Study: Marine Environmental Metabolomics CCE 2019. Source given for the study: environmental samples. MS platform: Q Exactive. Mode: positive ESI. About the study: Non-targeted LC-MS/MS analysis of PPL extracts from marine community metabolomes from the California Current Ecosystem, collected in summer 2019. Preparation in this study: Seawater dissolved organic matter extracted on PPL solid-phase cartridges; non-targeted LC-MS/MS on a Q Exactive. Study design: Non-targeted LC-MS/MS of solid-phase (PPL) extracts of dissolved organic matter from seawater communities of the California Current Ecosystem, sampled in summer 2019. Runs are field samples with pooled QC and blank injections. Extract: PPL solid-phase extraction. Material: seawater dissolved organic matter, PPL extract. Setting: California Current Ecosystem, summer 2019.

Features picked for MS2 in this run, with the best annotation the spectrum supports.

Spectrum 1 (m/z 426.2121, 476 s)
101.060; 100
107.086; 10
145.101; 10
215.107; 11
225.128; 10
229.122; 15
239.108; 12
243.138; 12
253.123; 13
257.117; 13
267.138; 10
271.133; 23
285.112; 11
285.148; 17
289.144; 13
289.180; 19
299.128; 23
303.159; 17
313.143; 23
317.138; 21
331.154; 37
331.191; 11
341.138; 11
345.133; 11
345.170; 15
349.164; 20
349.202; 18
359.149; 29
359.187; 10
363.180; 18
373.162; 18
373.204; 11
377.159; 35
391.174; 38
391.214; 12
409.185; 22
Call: Likely formula C21H28O8 ([M+NH4]+, ion C21H32NO8+).

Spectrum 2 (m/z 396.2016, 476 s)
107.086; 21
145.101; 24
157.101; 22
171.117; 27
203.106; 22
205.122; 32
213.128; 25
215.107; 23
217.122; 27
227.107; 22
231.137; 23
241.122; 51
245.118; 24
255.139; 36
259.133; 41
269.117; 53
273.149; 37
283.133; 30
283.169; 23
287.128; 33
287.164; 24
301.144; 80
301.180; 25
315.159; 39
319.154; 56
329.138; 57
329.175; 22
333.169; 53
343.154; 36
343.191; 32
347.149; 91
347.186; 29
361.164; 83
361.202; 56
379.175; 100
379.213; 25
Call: Assigned ions: 379.175 C20H27O7+, 347.149 C19H23O6+, 301.144 C18H21O4+. Likely formula C20H26O7 ([M+NH4]+, ion C20H30NO7+).

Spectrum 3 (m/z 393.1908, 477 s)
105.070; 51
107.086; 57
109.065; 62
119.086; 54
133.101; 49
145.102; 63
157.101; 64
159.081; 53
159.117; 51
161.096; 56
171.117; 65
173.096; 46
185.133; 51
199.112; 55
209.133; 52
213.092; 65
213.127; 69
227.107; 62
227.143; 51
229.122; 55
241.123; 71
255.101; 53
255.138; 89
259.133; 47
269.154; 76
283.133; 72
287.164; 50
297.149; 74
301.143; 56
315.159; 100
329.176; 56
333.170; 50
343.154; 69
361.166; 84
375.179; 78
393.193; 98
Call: Main product ions: 315.159 C19H23O4+, 255.138 C17H19O2+. Composition C21H29O7+; not identified further.

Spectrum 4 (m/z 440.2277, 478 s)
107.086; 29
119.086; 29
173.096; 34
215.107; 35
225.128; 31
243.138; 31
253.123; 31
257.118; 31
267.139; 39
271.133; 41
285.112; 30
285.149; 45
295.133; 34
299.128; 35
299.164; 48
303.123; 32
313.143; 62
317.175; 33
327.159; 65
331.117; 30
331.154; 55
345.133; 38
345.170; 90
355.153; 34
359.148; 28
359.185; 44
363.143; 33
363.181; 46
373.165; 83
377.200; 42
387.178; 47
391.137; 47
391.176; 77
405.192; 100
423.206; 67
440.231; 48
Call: Assigned ions: 405.192 C22H29O7+, 373.165 C21H25O6+, 345.170 C20H25O5+. Likely formula C22H30O8 ([M+NH4]+, ion C22H34NO8+).

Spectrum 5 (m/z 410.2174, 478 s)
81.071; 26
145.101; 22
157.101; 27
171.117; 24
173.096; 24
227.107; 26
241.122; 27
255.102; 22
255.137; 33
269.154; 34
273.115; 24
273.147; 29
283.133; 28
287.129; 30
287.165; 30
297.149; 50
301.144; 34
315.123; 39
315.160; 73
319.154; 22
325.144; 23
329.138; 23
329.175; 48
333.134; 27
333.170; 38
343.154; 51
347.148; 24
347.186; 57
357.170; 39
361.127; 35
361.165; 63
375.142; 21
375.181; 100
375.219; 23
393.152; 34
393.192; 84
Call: Fragments: 393.192 C21H29O7+, 375.181 C21H27O6+, 361.165 C20H25O6+, 315.160 C19H23O4+. Likely formula C21H28O7 ([M+NH4]+, ion C21H32NO7+).

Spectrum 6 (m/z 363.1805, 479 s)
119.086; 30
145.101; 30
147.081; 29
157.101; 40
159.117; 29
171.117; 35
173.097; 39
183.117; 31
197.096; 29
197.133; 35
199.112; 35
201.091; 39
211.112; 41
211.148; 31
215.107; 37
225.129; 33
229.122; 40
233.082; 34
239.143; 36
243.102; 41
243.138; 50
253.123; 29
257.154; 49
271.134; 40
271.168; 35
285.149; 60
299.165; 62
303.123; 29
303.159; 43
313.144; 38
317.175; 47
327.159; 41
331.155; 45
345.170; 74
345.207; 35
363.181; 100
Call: Main product ions: 345.170 C20H25O5+, 299.165 C19H23O3+. Composition C20H27O6+; not identified further.

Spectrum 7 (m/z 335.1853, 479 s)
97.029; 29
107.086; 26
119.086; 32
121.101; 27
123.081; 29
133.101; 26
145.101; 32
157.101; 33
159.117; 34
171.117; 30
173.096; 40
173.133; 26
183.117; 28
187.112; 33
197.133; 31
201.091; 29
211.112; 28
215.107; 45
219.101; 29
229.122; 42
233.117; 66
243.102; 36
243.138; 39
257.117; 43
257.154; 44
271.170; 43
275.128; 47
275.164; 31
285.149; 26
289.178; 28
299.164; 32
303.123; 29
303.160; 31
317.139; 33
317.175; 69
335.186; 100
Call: Peaks explained: 317.175 C19H25O4+, 275.128 C16H19O4+, 233.117 C14H17O3+, 215.107 C14H15O2+. Composition C19H27O5+; not identified further.

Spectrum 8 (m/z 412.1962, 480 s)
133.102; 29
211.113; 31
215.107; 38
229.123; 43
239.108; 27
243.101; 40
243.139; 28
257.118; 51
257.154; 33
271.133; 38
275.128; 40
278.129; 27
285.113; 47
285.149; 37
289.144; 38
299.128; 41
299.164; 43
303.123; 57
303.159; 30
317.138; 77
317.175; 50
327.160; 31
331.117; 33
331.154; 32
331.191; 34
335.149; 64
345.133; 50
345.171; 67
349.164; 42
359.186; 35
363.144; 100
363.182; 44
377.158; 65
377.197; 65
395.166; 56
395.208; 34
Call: Fragment formulas: 363.144 C19H23O7+, 335.149 C18H23O6+, 317.138 C18H21O5+. Likely formula C20H26O8 ([M+NH4]+, ion C20H30NO8+).

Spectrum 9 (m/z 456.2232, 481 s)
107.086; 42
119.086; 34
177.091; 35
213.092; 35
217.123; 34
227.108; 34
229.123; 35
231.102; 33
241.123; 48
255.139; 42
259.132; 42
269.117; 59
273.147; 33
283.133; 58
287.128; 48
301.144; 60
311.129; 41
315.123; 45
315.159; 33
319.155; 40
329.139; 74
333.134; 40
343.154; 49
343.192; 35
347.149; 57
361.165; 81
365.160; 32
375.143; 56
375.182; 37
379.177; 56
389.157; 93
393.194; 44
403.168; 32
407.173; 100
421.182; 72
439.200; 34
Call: Main product ions: 407.173 C21H27O8+, 361.165 C20H25O6+, 329.139 C19H21O5+. Likely formula C22H30O9 ([M+NH4]+, ion C22H34NO9+).

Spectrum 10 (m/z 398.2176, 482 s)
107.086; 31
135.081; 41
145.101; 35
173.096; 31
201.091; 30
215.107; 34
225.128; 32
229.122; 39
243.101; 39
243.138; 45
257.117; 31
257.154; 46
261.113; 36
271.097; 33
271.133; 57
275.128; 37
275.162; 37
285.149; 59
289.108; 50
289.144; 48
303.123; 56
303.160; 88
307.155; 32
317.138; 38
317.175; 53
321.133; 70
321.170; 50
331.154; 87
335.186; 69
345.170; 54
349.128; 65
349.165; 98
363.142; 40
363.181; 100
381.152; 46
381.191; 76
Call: Main product ions: 381.191 C20H29O7+, 363.181 C20H27O6+, 349.165 C19H25O6+, 331.154 C19H23O5+, 321.133 C17H21O6+, 303.160 C18H23O4+. Likely formula C20H28O7 ([M+NH4]+, ion C20H32NO7+).

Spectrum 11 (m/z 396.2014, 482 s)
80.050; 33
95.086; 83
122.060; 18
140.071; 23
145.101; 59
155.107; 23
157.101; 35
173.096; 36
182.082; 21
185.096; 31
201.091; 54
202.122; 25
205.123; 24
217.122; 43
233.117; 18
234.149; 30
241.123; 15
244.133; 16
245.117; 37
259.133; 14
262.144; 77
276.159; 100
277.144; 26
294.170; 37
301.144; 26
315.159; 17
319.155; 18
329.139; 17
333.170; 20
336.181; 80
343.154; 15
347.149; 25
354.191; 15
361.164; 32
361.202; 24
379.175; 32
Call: Peaks explained: 276.159 C16H22NO3+, 95.086 C7H11+. Composition C20H30NO7+; not identified further.

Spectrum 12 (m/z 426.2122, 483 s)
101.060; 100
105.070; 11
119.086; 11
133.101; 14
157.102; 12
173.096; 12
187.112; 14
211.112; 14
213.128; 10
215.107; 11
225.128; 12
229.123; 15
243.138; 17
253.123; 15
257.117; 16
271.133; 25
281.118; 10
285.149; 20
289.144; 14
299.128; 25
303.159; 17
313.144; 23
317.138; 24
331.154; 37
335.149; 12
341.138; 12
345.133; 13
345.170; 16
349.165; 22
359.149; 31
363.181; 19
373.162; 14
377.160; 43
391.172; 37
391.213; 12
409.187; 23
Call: Likely formula C21H28O8 ([M+NH4]+, ion C21H32NO8+).

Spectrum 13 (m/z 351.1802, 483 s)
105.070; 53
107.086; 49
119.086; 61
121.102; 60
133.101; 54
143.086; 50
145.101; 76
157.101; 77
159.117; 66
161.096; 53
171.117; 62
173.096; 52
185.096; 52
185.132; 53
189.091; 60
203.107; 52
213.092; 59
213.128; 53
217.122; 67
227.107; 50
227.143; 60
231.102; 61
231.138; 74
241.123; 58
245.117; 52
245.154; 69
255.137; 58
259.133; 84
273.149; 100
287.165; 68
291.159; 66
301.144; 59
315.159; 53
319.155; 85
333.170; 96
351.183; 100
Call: Fragment formulas: 333.170 C19H25O5+, 319.155 C18H23O5+, 273.149 C17H21O3+, 259.133 C16H19O3+, 157.101 C12H13+, 145.101 C11H13+. Composition C19H27O6+; not identified further.

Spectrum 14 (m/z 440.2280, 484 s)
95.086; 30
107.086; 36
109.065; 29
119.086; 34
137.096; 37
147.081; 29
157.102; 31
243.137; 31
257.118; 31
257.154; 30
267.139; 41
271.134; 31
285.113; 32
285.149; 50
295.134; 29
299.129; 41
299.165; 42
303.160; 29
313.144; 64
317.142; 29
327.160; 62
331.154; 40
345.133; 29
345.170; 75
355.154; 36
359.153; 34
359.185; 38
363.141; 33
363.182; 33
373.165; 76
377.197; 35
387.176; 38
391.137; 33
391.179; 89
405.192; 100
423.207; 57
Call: Assigned ions: 405.192 C22H29O7+, 373.165 C21H25O6+, 345.170 C20H25O5+. Likely formula C22H30O8 ([M+NH4]+, ion C22H34NO8+).

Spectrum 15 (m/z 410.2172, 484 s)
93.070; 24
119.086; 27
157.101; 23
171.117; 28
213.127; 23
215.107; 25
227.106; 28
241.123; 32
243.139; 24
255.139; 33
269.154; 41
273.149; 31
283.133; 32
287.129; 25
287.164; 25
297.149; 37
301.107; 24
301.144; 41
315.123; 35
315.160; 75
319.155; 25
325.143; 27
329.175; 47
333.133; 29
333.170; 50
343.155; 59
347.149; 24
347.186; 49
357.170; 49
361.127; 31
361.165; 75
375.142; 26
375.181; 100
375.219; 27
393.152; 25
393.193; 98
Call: Main product ions: 393.193 C21H29O7+, 375.181 C21H27O6+, 315.160 C19H23O4+. Likely formula C21H28O7 ([M+NH4]+, ion C21H32NO7+).

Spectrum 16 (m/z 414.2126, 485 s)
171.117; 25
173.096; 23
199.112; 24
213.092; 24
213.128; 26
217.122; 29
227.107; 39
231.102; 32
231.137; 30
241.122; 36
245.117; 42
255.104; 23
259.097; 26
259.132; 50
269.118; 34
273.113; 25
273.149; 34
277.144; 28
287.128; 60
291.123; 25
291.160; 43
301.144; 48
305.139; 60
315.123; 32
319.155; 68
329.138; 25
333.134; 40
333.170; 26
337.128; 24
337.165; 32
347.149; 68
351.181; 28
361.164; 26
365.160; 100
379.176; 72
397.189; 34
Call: Likely formula C20H28O8 ([M+NH4]+, ion C20H32NO8+).

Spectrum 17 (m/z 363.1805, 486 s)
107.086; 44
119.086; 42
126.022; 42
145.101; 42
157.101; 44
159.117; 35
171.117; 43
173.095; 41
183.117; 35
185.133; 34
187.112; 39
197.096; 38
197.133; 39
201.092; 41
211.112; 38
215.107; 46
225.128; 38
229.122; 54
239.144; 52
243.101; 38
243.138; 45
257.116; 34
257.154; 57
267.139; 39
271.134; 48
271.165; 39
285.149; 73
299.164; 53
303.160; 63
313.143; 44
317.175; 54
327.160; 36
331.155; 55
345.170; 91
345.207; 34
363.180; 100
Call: Fragment formulas: 345.170 C20H25O5+, 303.160 C18H23O4+, 285.149 C18H21O3+. Composition C20H27O6+; not identified further.

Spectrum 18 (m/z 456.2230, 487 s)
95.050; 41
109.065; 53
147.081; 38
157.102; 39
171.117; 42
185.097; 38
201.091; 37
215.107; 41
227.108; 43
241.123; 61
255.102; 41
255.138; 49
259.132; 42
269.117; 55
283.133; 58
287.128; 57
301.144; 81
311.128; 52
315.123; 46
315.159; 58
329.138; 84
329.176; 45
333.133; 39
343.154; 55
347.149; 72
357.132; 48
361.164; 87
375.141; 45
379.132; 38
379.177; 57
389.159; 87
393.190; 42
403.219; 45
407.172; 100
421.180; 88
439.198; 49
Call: Assigned ions: 407.172 C21H27O8+, 347.149 C19H23O6+, 329.138 C19H21O5+. Likely formula C22H30O9 ([M+NH4]+, ion C22H34NO9+).
